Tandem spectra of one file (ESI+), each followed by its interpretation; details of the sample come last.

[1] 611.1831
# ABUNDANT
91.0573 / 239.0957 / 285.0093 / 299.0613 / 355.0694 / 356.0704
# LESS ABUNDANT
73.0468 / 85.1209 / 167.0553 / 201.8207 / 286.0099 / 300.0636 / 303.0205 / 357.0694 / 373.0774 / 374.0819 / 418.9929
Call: Not annotated. RT = 93 s

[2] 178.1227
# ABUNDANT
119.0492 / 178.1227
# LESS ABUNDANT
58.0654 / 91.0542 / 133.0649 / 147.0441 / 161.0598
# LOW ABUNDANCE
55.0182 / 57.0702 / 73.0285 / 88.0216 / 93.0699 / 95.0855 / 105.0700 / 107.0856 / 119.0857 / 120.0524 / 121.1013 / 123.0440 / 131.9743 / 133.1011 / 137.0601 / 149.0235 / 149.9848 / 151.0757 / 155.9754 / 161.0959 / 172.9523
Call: The ion is C11H16NO+. (p = 0.94). RT = 72 s.
Assigned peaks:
- 55.0182 = C3H3O+ (loss of C8H13N)
- 57.0702 = C4H9+ (loss of C7H7NO)
- 58.0654 = C3H8N+ (loss of C8H8O)
- 91.0542 = C7H7+ (loss of C4H9NO)
- 93.0699 = C7H9+ (loss of C4H7NO)
- 95.0855 = C7H11+ (loss of C4H5NO)
- 105.0700 = C8H9+ (loss of C3H7NO)
- 107.0856 = C8H11+ (loss of C3H5NO)
- 119.0492 = C8H7O+ (loss of C3H9N)
- 119.0857 = C9H11+ (loss of C2H5NO)
- 121.1013 = C9H13+ (loss of C2H3NO)
- 133.0649 = C9H9O+ (loss of C2H7N)
- 133.1011 = C10H13+ (loss of CH3NO)
- 161.0959 = C11H13O+ (loss of NH3)
- 178.1227 = C11H16NO+ precursor
Chance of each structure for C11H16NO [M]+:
- trimethyl(phenacyl)azanium, C[N+](C)(C)CC(=O)c1ccccc1, p=0.17
- not listed, p=0.83

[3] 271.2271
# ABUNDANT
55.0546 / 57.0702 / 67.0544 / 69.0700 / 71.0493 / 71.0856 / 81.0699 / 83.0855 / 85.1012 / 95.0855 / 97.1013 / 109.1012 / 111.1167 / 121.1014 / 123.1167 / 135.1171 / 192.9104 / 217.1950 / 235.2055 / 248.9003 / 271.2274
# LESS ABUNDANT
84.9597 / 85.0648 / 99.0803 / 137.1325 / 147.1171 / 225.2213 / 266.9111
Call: Level 3: related to FA 18:2;O, with -C2H2 (-26.0157 Da). That gives C16H30O3 ([M+H]+). The scaffold is a hypothesis. RT = 67 s.
Assigned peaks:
- 55.0546 = C4H7+
- 57.0702 = C4H9+
- 67.0544 = C5H7+
- 69.0700 = C5H9+
- 71.0493 = C4H7O+
- 71.0856 = C5H11+
- 81.0699 = C6H9+ (loss of C10H22O3)
- 83.0855 = C6H11+ (loss of C10H20O3)
- 85.0648 = C5H9O+ (loss of C11H22O2)
- 85.1012 = C6H13+ (loss of C10H18O3)
- 95.0855 = C7H11+ (loss of C9H20O3)
- 97.1013 = C7H13+ (loss of C9H18O3)
- 99.0803 = C6H11O+ (loss of C10H20O2)
- 109.1012 = C8H13+ (loss of C8H18O3)
- 111.1167 = C8H15+ (loss of C8H16O3)
- 121.1014 = C9H13+ (loss of C7H18O3)
- 123.1167 = C9H15+ (loss of C7H16O3)
- 135.1171 = C10H15+ (loss of C6H16O3)
- 137.1325 = C10H17+ (loss of C6H14O3)
- 147.1171 = C11H15+ (loss of C5H16O3)
- 217.1950 = C16H25+ (loss of 3 H2O)
- 235.2055 = C16H27O+ (loss of 2 H2O)
- 271.2274 = C16H31O3+ precursor

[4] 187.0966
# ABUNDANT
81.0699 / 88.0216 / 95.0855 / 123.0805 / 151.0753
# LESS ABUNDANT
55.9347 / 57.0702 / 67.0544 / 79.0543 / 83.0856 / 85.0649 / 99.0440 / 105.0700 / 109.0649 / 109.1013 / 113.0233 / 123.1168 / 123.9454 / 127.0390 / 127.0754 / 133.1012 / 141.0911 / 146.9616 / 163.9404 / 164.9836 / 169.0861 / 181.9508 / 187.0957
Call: The ion is C9H15O4+. (p = 1.00). RT = 86 s.
Assigned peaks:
- 57.0702 = C4H9+ (loss of C5H6O4)
- 67.0544 = C5H7+ (loss of C4H8O4)
- 79.0543 = C6H7+ (loss of C3H8O4)
- 81.0699 = C6H9+ (loss of C3H6O4)
- 83.0856 = C6H11+ (loss of C3H4O4)
- 85.0649 = C5H9O+ (loss of C4H6O3)
- 95.0855 = C7H11+ (loss of C2H4O4)
- 99.0440 = C5H7O2+ (loss of C4H8O2)
- 105.0700 = C8H9+ (loss of CH6O4)
- 109.0649 = C7H9O+ (loss of C2H6O3)
- 109.1013 = C8H13+ (loss of CH2O4)
- 113.0233 = C5H5O3+ (loss of C4H10O)
- 123.0805 = C8H11O+ (loss of CH2O2 + H2O)
- 127.0390 = C6H7O3+ (loss of C3H8O)
- 127.0754 = C7H11O2+ (loss of C2H4O2)
- 141.0911 = C8H13O2+ (loss of CH2O2)
- 151.0753 = C9H11O2+ (loss of 2 H2O)
- 169.0861 = C9H13O3+ (loss of H2O)
- 187.0957 = C9H15O4+ precursor

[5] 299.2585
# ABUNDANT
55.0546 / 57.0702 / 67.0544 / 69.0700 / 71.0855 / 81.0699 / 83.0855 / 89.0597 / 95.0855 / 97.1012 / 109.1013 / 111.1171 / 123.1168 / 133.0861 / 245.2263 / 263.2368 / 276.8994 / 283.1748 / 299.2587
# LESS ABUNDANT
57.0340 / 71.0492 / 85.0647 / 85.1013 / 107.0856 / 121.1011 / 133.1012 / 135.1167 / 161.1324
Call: The ion is C18H35O3+. (p = 1.00). RT = 76 s.
Assigned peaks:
- 55.0546 = C4H7+
- 57.0340 = C3H5O+
- 57.0702 = C4H9+
- 67.0544 = C5H7+
- 69.0700 = C5H9+
- 71.0492 = C4H7O+
- 71.0855 = C5H11+
- 81.0699 = C6H9+
- 83.0855 = C6H11+
- 85.0647 = C5H9O+
- 85.1013 = C6H13+
- 95.0855 = C7H11+
- 97.1012 = C7H13+
- 107.0856 = C8H11+ (loss of C10H24O3)
- 109.1013 = C8H13+ (loss of C10H22O3)
- 111.1171 = C8H15+ (loss of C10H20O3)
- 121.1011 = C9H13+ (loss of C9H22O3)
- 123.1168 = C9H15+ (loss of C9H20O3)
- 133.1012 = C10H13+ (loss of C8H22O3)
- 135.1167 = C10H15+ (loss of C8H20O3)
- 161.1324 = C12H17+ (loss of C6H18O3)
- 245.2263 = C18H29+ (loss of 3 H2O)
- 263.2368 = C18H31O+ (loss of 2 H2O)
- 299.2587 = C18H35O3+ precursor

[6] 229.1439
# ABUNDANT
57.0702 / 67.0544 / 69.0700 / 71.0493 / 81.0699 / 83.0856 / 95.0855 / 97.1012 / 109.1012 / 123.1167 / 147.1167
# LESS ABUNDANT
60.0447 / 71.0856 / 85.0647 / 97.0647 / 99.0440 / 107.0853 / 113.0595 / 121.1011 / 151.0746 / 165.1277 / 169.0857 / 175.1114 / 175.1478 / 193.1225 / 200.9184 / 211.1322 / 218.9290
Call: Ion C12H21O4+, likely [M+H]+ of C12H20O4; structure open. (p = 0.96). RT = 78 s.
Assigned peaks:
- 57.0702 = C4H9+ (loss of C8H12O4)
- 67.0544 = C5H7+ (loss of C7H14O4)
- 69.0700 = C5H9+ (loss of C7H12O4)
- 71.0493 = C4H7O+ (loss of C8H14O3)
- 71.0856 = C5H11+ (loss of C7H10O4)
- 81.0699 = C6H9+ (loss of C6H12O4)
- 83.0856 = C6H11+ (loss of C6H10O4)
- 85.0647 = C5H9O+ (loss of C7H12O3)
- 95.0855 = C7H11+ (loss of C5H10O4)
- 97.0647 = C6H9O+ (loss of C6H12O3)
- 97.1012 = C7H13+ (loss of C5H8O4)
- 99.0440 = C5H7O2+ (loss of C7H14O2)
- 107.0853 = C8H11+ (loss of C4H10O4)
- 109.1012 = C8H13+ (loss of C4H8O4)
- 113.0595 = C6H9O2+ (loss of C6H12O2)
- 121.1011 = C9H13+ (loss of C3H8O4)
- 123.1167 = C9H15+ (loss of C3H6O4)
- 147.1167 = C11H15+ (loss of CH6O4)
- 151.0746 = C9H11O2+ (loss of C3H10O2)
- 165.1277 = C11H17O+ (loss of CH2O2 + H2O)
- 169.0857 = C9H13O3+ (loss of C3H8O)
- 175.1114 = C12H15O+ (loss of 3 H2O)
- 193.1225 = C12H17O2+ (loss of 2 H2O)
- 211.1322 = C12H19O3+ (loss of H2O)

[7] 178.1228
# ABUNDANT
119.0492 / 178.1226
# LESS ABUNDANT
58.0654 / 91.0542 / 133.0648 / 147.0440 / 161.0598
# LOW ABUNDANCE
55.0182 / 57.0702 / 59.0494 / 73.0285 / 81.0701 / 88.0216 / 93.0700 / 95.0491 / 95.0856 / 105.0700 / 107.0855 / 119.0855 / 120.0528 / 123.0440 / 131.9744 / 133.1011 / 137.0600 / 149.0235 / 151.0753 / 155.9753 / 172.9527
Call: The ion is C11H16NO+. (p = 0.94). RT = 93 s.
Assigned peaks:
- 55.0182 = C3H3O+ (loss of C8H13N)
- 57.0702 = C4H9+ (loss of C7H7NO)
- 58.0654 = C3H8N+ (loss of C8H8O)
- 59.0494 = C3H7O+ (loss of C8H9N)
- 81.0701 = C6H9+ (loss of C5H7NO)
- 91.0542 = C7H7+ (loss of C4H9NO)
- 93.0700 = C7H9+ (loss of C4H7NO)
- 95.0491 = C6H7O+ (loss of C5H9N)
- 95.0856 = C7H11+ (loss of C4H5NO)
- 105.0700 = C8H9+ (loss of C3H7NO)
- 107.0855 = C8H11+ (loss of C3H5NO)
- 119.0492 = C8H7O+ (loss of C3H9N)
- 119.0855 = C9H11+ (loss of C2H5NO)
- 133.0648 = C9H9O+ (loss of C2H7N)
- 133.1011 = C10H13+ (loss of CH3NO)
- 178.1226 = C11H16NO+ precursor
Chance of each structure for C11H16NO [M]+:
- trimethyl(phenacyl)azanium, C[N+](C)(C)CC(=O)c1ccccc1, p=0.17
- not listed, p=0.83

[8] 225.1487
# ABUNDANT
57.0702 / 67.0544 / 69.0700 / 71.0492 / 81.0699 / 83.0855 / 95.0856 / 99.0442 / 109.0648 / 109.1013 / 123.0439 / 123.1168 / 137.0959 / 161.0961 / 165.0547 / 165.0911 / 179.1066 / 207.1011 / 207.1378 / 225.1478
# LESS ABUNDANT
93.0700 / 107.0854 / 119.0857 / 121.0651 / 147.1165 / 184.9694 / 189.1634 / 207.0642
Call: The ion is C13H21O3+. (p = 1.00). RT = 77 s.
Assigned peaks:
- 57.0702 = C4H9+ (loss of C9H12O3)
- 67.0544 = C5H7+ (loss of C8H14O3)
- 69.0700 = C5H9+ (loss of C8H12O3)
- 71.0492 = C4H7O+ (loss of C9H14O2)
- 81.0699 = C6H9+ (loss of C7H12O3)
- 83.0855 = C6H11+ (loss of C7H10O3)
- 93.0700 = C7H9+ (loss of C6H12O3)
- 95.0856 = C7H11+ (loss of C6H10O3)
- 99.0442 = C5H7O2+ (loss of C8H14O)
- 107.0854 = C8H11+ (loss of C5H10O3)
- 109.0648 = C7H9O+ (loss of C6H12O2)
- 109.1013 = C8H13+ (loss of C5H8O3)
- 119.0857 = C9H11+ (loss of C4H10O3)
- 121.0651 = C8H9O+ (loss of C5H12O2)
- 123.0439 = C7H7O2+ (loss of C6H14O)
- 123.1168 = C9H15+ (loss of C4H6O3)
- 137.0959 = C9H13O+ (loss of C4H8O2)
- 147.1165 = C11H15+ (loss of C2H6O3)
- 161.0961 = C11H13O+ (loss of C2H8O2)
- 165.0911 = C10H13O2+ (loss of C3H8O)
- 179.1066 = C11H15O2+ (loss of C2H6O)
- 207.1378 = C13H19O2+ (loss of H2O)
- 225.1478 = C13H21O3+ precursor

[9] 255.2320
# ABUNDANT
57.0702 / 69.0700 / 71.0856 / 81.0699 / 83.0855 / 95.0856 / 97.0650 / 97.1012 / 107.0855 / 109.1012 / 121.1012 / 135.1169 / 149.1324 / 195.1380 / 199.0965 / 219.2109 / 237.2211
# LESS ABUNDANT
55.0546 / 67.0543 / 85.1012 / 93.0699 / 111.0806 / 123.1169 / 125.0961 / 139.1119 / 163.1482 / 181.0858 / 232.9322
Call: The ion is C16H31O2+. Class: Fatty Acyls. (p = 1.00). RT = 73 s.
Assigned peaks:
- 55.0546 = C4H7+
- 57.0702 = C4H9+ (loss of C12H22O2)
- 67.0543 = C5H7+ (loss of C11H24O2)
- 69.0700 = C5H9+ (loss of C11H22O2)
- 71.0856 = C5H11+ (loss of C11H20O2)
- 81.0699 = C6H9+ (loss of C10H22O2)
- 83.0855 = C6H11+ (loss of C10H20O2)
- 85.1012 = C6H13+ (loss of C10H18O2)
- 93.0699 = C7H9+ (loss of C9H22O2)
- 95.0856 = C7H11+ (loss of C9H20O2)
- 97.0650 = C6H9O+ (loss of C10H22O)
- 97.1012 = C7H13+ (loss of C9H18O2)
- 107.0855 = C8H11+ (loss of C8H20O2)
- 109.1012 = C8H13+ (loss of C8H18O2)
- 111.0806 = C7H11O+ (loss of C9H20O)
- 121.1012 = C9H13+ (loss of C7H18O2)
- 123.1169 = C9H15+ (loss of C7H16O2)
- 125.0961 = C8H13O+ (loss of C8H18O)
- 135.1169 = C10H15+ (loss of C6H16O2)
- 139.1119 = C9H15O+ (loss of C7H16O)
- 219.2109 = C16H27+ (loss of 2 H2O)
- 237.2211 = C16H29O+ (loss of H2O)

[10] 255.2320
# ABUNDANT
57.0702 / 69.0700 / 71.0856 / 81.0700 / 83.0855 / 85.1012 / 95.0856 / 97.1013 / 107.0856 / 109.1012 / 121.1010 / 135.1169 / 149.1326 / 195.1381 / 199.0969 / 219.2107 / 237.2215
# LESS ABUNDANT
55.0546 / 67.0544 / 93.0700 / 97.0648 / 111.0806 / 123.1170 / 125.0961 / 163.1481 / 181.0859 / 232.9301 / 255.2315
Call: The ion is C16H31O2+. Class: Fatty Acyls. (p = 1.00). RT = 94 s.
Assigned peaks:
- 55.0546 = C4H7+
- 57.0702 = C4H9+ (loss of C12H22O2)
- 67.0544 = C5H7+ (loss of C11H24O2)
- 69.0700 = C5H9+ (loss of C11H22O2)
- 71.0856 = C5H11+ (loss of C11H20O2)
- 81.0700 = C6H9+ (loss of C10H22O2)
- 83.0855 = C6H11+ (loss of C10H20O2)
- 85.1012 = C6H13+ (loss of C10H18O2)
- 93.0700 = C7H9+ (loss of C9H22O2)
- 95.0856 = C7H11+ (loss of C9H20O2)
- 97.0648 = C6H9O+ (loss of C10H22O)
- 97.1013 = C7H13+ (loss of C9H18O2)
- 107.0856 = C8H11+ (loss of C8H20O2)
- 109.1012 = C8H13+ (loss of C8H18O2)
- 111.0806 = C7H11O+ (loss of C9H20O)
- 121.1010 = C9H13+ (loss of C7H18O2)
- 123.1170 = C9H15+ (loss of C7H16O2)
- 125.0961 = C8H13O+ (loss of C8H18O)
- 135.1169 = C10H15+ (loss of C6H16O2)
- 219.2107 = C16H27+ (loss of 2 H2O)
- 237.2215 = C16H29O+ (loss of H2O)
- 255.2315 = C16H31O2+ precursor

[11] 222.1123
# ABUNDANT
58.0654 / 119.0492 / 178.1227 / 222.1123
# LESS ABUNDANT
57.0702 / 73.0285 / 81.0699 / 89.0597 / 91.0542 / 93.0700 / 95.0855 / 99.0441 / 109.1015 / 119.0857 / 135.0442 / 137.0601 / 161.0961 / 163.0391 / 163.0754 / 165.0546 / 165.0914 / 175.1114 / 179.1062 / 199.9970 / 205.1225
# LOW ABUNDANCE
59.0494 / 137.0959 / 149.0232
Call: The ion is C12H16NO3+. (p = 0.99). RT = 87 s.
Assigned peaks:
- 57.0702 = C4H9+ (loss of C8H7NO3)
- 58.0654 = C3H8N+ (loss of C9H8O3)
- 59.0494 = C3H7O+ (loss of C9H9NO2)
- 73.0285 = C3H5O2+ (loss of C9H11NO)
- 81.0699 = C6H9+ (loss of C6H7NO3)
- 91.0542 = C7H7+ (loss of C5H9NO3)
- 93.0700 = C7H9+ (loss of C5H7NO3)
- 95.0855 = C7H11+ (loss of C5H5NO3)
- 99.0441 = C5H7O2+ (loss of C7H9NO)
- 109.1015 = C8H13+ (loss of C4H3NO3)
- 119.0492 = C8H7O+ (loss of C4H9NO2)
- 119.0857 = C9H11+ (loss of C3H5NO3)
- 135.0442 = C8H7O2+ (loss of C4H9NO)
- 137.0601 = C8H9O2+ (loss of C4H7NO)
- 137.0959 = C9H13O+ (loss of C3H3NO2)
- 149.0232 = C8H5O3+ (loss of C4H11N)
- 161.0961 = C11H13O+ (loss of CH3NO2)
- 163.0391 = C9H7O3+ (loss of C3H9N)
- 163.0754 = C10H11O2+ (loss of C2H5NO)
- 165.0546 = C9H9O3+ (loss of C3H7N)
- 165.0914 = C10H13O2+ (loss of C2H3NO)
- 178.1227 = C11H16NO+ (loss of CO2)
- 179.1062 = C11H15O2+ (loss of HNCO)
- 222.1123 = C12H16NO3+ precursor

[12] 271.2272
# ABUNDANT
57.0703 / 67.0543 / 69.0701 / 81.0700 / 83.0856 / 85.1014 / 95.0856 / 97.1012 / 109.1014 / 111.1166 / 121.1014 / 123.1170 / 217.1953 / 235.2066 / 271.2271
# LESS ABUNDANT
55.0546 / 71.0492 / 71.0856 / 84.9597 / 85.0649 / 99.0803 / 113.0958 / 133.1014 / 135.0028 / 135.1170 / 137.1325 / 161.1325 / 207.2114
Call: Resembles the [M+H]+ spectrum of FA 18:2;O (m/z 297.2424); the precursor differs by -C2H2. Ion C16H31O3+, neutral C16H30O3. The scaffold is a hypothesis. RT = 89 s.
Assigned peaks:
- 55.0546 = C4H7+
- 57.0703 = C4H9+
- 67.0543 = C5H7+
- 69.0701 = C5H9+
- 71.0492 = C4H7O+
- 71.0856 = C5H11+
- 81.0700 = C6H9+ (loss of C10H22O3)
- 83.0856 = C6H11+ (loss of C10H20O3)
- 85.0649 = C5H9O+ (loss of C11H22O2)
- 85.1014 = C6H13+ (loss of C10H18O3)
- 95.0856 = C7H11+ (loss of C9H20O3)
- 97.1012 = C7H13+ (loss of C9H18O3)
- 99.0803 = C6H11O+ (loss of C10H20O2)
- 109.1014 = C8H13+ (loss of C8H18O3)
- 111.1166 = C8H15+ (loss of C8H16O3)
- 113.0958 = C7H13O+ (loss of C9H18O2)
- 121.1014 = C9H13+ (loss of C7H18O3)
- 123.1170 = C9H15+ (loss of C7H16O3)
- 133.1014 = C10H13+ (loss of C6H18O3)
- 135.1170 = C10H15+ (loss of C6H16O3)
- 137.1325 = C10H17+ (loss of C6H14O3)
- 217.1953 = C16H25+ (loss of 3 H2O)
- 235.2066 = C16H27O+ (loss of 2 H2O)
- 271.2271 = C16H31O3+ precursor

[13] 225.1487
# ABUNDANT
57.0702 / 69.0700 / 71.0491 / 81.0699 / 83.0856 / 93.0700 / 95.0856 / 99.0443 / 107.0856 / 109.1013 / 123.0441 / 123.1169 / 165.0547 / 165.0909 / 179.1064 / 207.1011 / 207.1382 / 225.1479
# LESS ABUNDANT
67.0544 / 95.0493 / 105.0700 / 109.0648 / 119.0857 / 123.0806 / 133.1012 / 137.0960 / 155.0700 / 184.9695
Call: Ion C13H21O3+, likely [M+H]+ of C13H20O3; structure open. (p = 0.81). RT = 66 s.
Assigned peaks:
- 57.0702 = C4H9+ (loss of C9H12O3)
- 67.0544 = C5H7+ (loss of C8H14O3)
- 69.0700 = C5H9+ (loss of C8H12O3)
- 71.0491 = C4H7O+ (loss of C9H14O2)
- 81.0699 = C6H9+ (loss of C7H12O3)
- 83.0856 = C6H11+ (loss of C7H10O3)
- 93.0700 = C7H9+ (loss of C6H12O3)
- 95.0493 = C6H7O+ (loss of C7H14O2)
- 95.0856 = C7H11+ (loss of C6H10O3)
- 99.0443 = C5H7O2+ (loss of C8H14O)
- 105.0700 = C8H9+ (loss of C5H12O3)
- 107.0856 = C8H11+ (loss of C5H10O3)
- 109.0648 = C7H9O+ (loss of C6H12O2)
- 109.1013 = C8H13+ (loss of C5H8O3)
- 119.0857 = C9H11+ (loss of C4H10O3)
- 123.0441 = C7H7O2+ (loss of C6H14O)
- 123.0806 = C8H11O+ (loss of C5H10O2)
- 123.1169 = C9H15+ (loss of C4H6O3)
- 133.1012 = C10H13+ (loss of C3H8O3)
- 137.0960 = C9H13O+ (loss of C4H8O2)
- 155.0700 = C8H11O3+ (loss of C5H10)
- 165.0909 = C10H13O2+ (loss of C3H8O)
- 179.1064 = C11H15O2+ (loss of C2H6O)
- 207.1382 = C13H19O2+ (loss of H2O)
- 225.1479 = C13H21O3+ precursor

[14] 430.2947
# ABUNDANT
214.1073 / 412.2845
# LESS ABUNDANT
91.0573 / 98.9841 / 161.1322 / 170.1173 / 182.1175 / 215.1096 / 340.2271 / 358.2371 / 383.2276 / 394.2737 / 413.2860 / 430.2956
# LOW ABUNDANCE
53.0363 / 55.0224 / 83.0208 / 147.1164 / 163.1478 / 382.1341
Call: Level 3: C26H39NO4 | [M+H]+ | CCC(C)c1c(O)c(C(=O)C2C3C(C)CC(C)CC3C=CC2C2(C)OC2C)c(O)n1C or isomer. RT = 80 s.
Assigned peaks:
- 147.1164 = C11H15+
- 161.1322 = C12H17+
- 163.1478 = C12H19+
- 170.1173 = C9H16NO2+
- 182.1175 = C10H16NO2+
- 214.1073 = C10H16NO4+
- 340.2271 = C22H30NO2+ (loss of C4H10O2)
- 358.2371 = C22H32NO3+ (loss of C4H8O)
- 394.2737 = C26H36NO2+ (loss of 2 H2O)
- 412.2845 = C26H38NO3+ (loss of H2O)
- 430.2956 = C26H40NO4+ precursor

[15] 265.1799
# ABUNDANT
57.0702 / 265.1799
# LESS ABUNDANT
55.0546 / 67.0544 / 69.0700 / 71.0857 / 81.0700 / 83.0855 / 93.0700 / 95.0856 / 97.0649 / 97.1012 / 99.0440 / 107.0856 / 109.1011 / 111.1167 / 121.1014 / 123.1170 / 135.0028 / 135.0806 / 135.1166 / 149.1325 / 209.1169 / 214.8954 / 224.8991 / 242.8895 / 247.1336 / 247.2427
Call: Tentative composition C16H25O3+. (p = 0.90). RT = 69 s.
Assigned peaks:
- 55.0546 = C4H7+
- 57.0702 = C4H9+
- 67.0544 = C5H7+ (loss of C11H18O3)
- 69.0700 = C5H9+ (loss of C11H16O3)
- 71.0857 = C5H11+ (loss of C11H14O3)
- 81.0700 = C6H9+ (loss of C10H16O3)
- 83.0855 = C6H11+ (loss of C10H14O3)
- 93.0700 = C7H9+ (loss of C9H16O3)
- 95.0856 = C7H11+ (loss of C9H14O3)
- 97.0649 = C6H9O+ (loss of C10H16O2)
- 97.1012 = C7H13+ (loss of C9H12O3)
- 99.0440 = C5H7O2+ (loss of C11H18O)
- 107.0856 = C8H11+ (loss of C8H14O3)
- 109.1011 = C8H13+ (loss of C8H12O3)
- 111.1167 = C8H15+ (loss of C8H10O3)
- 121.1014 = C9H13+ (loss of C7H12O3)
- 123.1170 = C9H15+ (loss of C7H10O3)
- 135.0806 = C9H11O+ (loss of C7H14O2)
- 135.1166 = C10H15+ (loss of C6H10O3)
- 149.1325 = C11H17+ (loss of C5H8O3)
- 209.1169 = C12H17O3+ (loss of C4H8)
- 265.1799 = C16H25O3+ precursor

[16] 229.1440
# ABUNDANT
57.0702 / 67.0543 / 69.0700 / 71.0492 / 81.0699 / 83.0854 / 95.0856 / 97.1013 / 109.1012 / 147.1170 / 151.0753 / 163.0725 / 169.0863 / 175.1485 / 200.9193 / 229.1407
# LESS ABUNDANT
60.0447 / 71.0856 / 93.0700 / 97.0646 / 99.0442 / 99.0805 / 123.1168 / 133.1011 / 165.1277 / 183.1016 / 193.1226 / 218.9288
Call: The ion is C12H21O4+. (p = 1.00). RT = 67 s.
Assigned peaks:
- 57.0702 = C4H9+ (loss of C8H12O4)
- 67.0543 = C5H7+ (loss of C7H14O4)
- 69.0700 = C5H9+ (loss of C7H12O4)
- 71.0492 = C4H7O+ (loss of C8H14O3)
- 71.0856 = C5H11+ (loss of C7H10O4)
- 81.0699 = C6H9+ (loss of C6H12O4)
- 83.0854 = C6H11+ (loss of C6H10O4)
- 93.0700 = C7H9+ (loss of C5H12O4)
- 95.0856 = C7H11+ (loss of C5H10O4)
- 97.0646 = C6H9O+ (loss of C6H12O3)
- 97.1013 = C7H13+ (loss of C5H8O4)
- 99.0442 = C5H7O2+ (loss of C7H14O2)
- 99.0805 = C6H11O+ (loss of C6H10O3)
- 109.1012 = C8H13+ (loss of C4H8O4)
- 123.1168 = C9H15+ (loss of C3H6O4)
- 133.1011 = C10H13+ (loss of C2H8O4)
- 147.1170 = C11H15+ (loss of CH6O4)
- 151.0753 = C9H11O2+ (loss of C3H10O2)
- 165.1277 = C11H17O+ (loss of CH2O2 + H2O)
- 169.0863 = C9H13O3+ (loss of C3H8O)
- 183.1016 = C10H15O3+ (loss of C2H6O)
- 193.1226 = C12H17O2+ (loss of 2 H2O)

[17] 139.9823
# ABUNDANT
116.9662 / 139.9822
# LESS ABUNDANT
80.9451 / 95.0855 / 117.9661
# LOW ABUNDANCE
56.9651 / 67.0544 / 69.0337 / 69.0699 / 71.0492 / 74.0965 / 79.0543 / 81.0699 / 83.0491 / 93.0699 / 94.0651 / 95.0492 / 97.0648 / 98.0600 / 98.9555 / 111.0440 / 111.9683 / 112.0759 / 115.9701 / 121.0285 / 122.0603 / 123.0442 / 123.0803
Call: No confident match or formula. RT = 93 s

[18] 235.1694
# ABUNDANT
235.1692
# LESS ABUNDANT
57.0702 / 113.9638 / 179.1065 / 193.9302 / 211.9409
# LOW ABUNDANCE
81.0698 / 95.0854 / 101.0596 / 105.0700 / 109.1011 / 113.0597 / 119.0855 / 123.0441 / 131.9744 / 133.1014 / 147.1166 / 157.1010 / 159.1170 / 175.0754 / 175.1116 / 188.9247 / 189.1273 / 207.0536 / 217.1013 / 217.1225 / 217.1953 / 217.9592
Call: Ion C15H23O2+, likely [M+H]+ of C15H22O2; structure open. (p = 0.91). RT = 76 s.
Assigned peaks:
- 57.0702 = C4H9+ (loss of C11H14O2)
- 81.0698 = C6H9+ (loss of C9H14O2)
- 95.0854 = C7H11+ (loss of C8H12O2)
- 101.0596 = C5H9O2+ (loss of C10H14)
- 105.0700 = C8H9+ (loss of C7H14O2)
- 109.1011 = C8H13+ (loss of C7H10O2)
- 113.0597 = C6H9O2+ (loss of C9H14)
- 119.0855 = C9H11+ (loss of C6H12O2)
- 123.0441 = C7H7O2+ (loss of C8H16)
- 133.1014 = C10H13+ (loss of C5H10O2)
- 147.1166 = C11H15+ (loss of C4H8O2)
- 157.1010 = C12H13+ (loss of C3H10O2)
- 159.1170 = C12H15+ (loss of C3H8O2)
- 175.1116 = C12H15O+ (loss of C3H8O)
- 179.1065 = C11H15O2+ (loss of C4H8)
- 189.1273 = C13H17O+ (loss of C2H6O)
- 235.1692 = C15H23O2+ precursor

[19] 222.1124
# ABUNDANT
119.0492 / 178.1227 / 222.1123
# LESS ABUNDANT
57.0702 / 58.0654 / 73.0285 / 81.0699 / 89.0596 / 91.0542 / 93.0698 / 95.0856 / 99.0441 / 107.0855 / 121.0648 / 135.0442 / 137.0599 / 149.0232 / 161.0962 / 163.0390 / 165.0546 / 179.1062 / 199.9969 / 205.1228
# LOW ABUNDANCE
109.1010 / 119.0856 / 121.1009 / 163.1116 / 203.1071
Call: The ion is C12H16NO3+. (p = 0.99). RT = 76 s.
Assigned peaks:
- 57.0702 = C4H9+ (loss of C8H7NO3)
- 58.0654 = C3H8N+ (loss of C9H8O3)
- 73.0285 = C3H5O2+ (loss of C9H11NO)
- 81.0699 = C6H9+ (loss of C6H7NO3)
- 91.0542 = C7H7+ (loss of C5H9NO3)
- 93.0698 = C7H9+ (loss of C5H7NO3)
- 95.0856 = C7H11+ (loss of C5H5NO3)
- 99.0441 = C5H7O2+ (loss of C7H9NO)
- 107.0855 = C8H11+ (loss of C4H5NO3)
- 109.1010 = C8H13+ (loss of C4H3NO3)
- 119.0492 = C8H7O+ (loss of C4H9NO2)
- 119.0856 = C9H11+ (loss of C3H5NO3)
- 121.0648 = C8H9O+ (loss of C4H7NO2)
- 121.1009 = C9H13+ (loss of C3H3NO3)
- 135.0442 = C8H7O2+ (loss of C4H9NO)
- 137.0599 = C8H9O2+ (loss of C4H7NO)
- 149.0232 = C8H5O3+ (loss of C4H11N)
- 161.0962 = C11H13O+ (loss of CH3NO2)
- 163.0390 = C9H7O3+ (loss of C3H9N)
- 163.1116 = C11H15O+ (loss of CHNO2)
- 165.0546 = C9H9O3+ (loss of C3H7N)
- 178.1227 = C11H16NO+ (loss of CO2)
- 179.1062 = C11H15O2+ (loss of HNCO)
- 222.1123 = C12H16NO3+ precursor

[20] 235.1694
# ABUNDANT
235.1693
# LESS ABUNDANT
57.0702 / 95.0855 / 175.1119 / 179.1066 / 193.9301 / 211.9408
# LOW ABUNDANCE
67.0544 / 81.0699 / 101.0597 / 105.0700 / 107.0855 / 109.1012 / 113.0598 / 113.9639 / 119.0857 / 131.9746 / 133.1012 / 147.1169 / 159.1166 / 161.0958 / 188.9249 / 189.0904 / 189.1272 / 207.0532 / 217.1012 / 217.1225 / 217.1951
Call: Ion C15H23O2+, likely [M+H]+ of C15H22O2; structure open. (p = 0.91). RT = 86 s.
Assigned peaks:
- 57.0702 = C4H9+ (loss of C11H14O2)
- 67.0544 = C5H7+ (loss of C10H16O2)
- 81.0699 = C6H9+ (loss of C9H14O2)
- 95.0855 = C7H11+ (loss of C8H12O2)
- 101.0597 = C5H9O2+ (loss of C10H14)
- 105.0700 = C8H9+ (loss of C7H14O2)
- 107.0855 = C8H11+ (loss of C7H12O2)
- 109.1012 = C8H13+ (loss of C7H10O2)
- 113.0598 = C6H9O2+ (loss of C9H14)
- 119.0857 = C9H11+ (loss of C6H12O2)
- 133.1012 = C10H13+ (loss of C5H10O2)
- 147.1169 = C11H15+ (loss of C4H8O2)
- 159.1166 = C12H15+ (loss of C3H8O2)
- 161.0958 = C11H13O+ (loss of C4H10O)
- 175.1119 = C12H15O+ (loss of C3H8O)
- 179.1066 = C11H15O2+ (loss of C4H8)
- 189.1272 = C13H17O+ (loss of C2H6O)
- 235.1693 = C15H23O2+ precursor

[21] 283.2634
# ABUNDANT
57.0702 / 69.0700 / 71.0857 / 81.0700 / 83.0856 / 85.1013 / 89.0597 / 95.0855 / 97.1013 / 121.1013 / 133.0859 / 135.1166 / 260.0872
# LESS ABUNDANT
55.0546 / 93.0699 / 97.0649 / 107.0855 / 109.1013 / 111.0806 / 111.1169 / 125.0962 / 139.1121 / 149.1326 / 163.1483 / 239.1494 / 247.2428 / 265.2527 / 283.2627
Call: The ion is C18H35O2+. (p = 1.00). RT = 89 s.
Assigned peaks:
- 55.0546 = C4H7+
- 57.0702 = C4H9+
- 69.0700 = C5H9+
- 71.0857 = C5H11+
- 81.0700 = C6H9+
- 83.0856 = C6H11+
- 85.1013 = C6H13+ (loss of C12H22O2)
- 93.0699 = C7H9+ (loss of C11H26O2)
- 95.0855 = C7H11+ (loss of C11H24O2)
- 97.0649 = C6H9O+ (loss of C12H26O)
- 97.1013 = C7H13+ (loss of C11H22O2)
- 107.0855 = C8H11+ (loss of C10H24O2)
- 109.1013 = C8H13+ (loss of C10H22O2)
- 111.0806 = C7H11O+ (loss of C11H24O)
- 111.1169 = C8H15+ (loss of C10H20O2)
- 121.1013 = C9H13+ (loss of C9H22O2)
- 125.0962 = C8H13O+ (loss of C10H22O)
- 135.1166 = C10H15+ (loss of C8H20O2)
- 139.1121 = C9H15O+ (loss of C9H20O)
- 149.1326 = C11H17+ (loss of C7H18O2)
- 247.2428 = C18H31+ (loss of 2 H2O)
- 265.2527 = C18H33O+ (loss of H2O)
- 283.2627 = C18H35O2+ precursor

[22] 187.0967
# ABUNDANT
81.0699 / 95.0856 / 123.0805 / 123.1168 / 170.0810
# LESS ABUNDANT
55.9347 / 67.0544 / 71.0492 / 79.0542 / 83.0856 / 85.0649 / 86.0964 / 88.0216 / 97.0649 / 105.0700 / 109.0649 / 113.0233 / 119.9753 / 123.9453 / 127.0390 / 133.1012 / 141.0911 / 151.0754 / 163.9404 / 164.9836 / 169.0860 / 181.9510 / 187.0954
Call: Precursor ion composition C9H15O4+; no structure assigned. RT = 75 s.
Assigned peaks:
- 67.0544 = C5H7+ (loss of C4H8O4)
- 71.0492 = C4H7O+ (loss of C5H8O3)
- 79.0542 = C6H7+ (loss of C3H8O4)
- 81.0699 = C6H9+ (loss of C3H6O4)
- 83.0856 = C6H11+ (loss of C3H4O4)
- 85.0649 = C5H9O+ (loss of C4H6O3)
- 95.0856 = C7H11+ (loss of C2H4O4)
- 97.0649 = C6H9O+ (loss of C3H6O3)
- 105.0700 = C8H9+ (loss of CH6O4)
- 109.0649 = C7H9O+ (loss of C2H6O3)
- 113.0233 = C5H5O3+ (loss of C4H10O)
- 123.0805 = C8H11O+ (loss of CH2O2 + H2O)
- 127.0390 = C6H7O3+ (loss of C3H8O)
- 141.0911 = C8H13O2+ (loss of CH2O2)
- 151.0754 = C9H11O2+ (loss of 2 H2O)
- 169.0860 = C9H13O3+ (loss of H2O)
- 187.0954 = C9H15O4+ precursor

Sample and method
Instrument: Q Exactive
Sample metadata: run type: standard; extract: ethyl acetate; material: altertoxin II; method: C18 reverse phase, positive ESI, Q Exactive
Data set: Chemical and Genetic Fungal Diversity
Tags: LCMS, ALTERNARIA
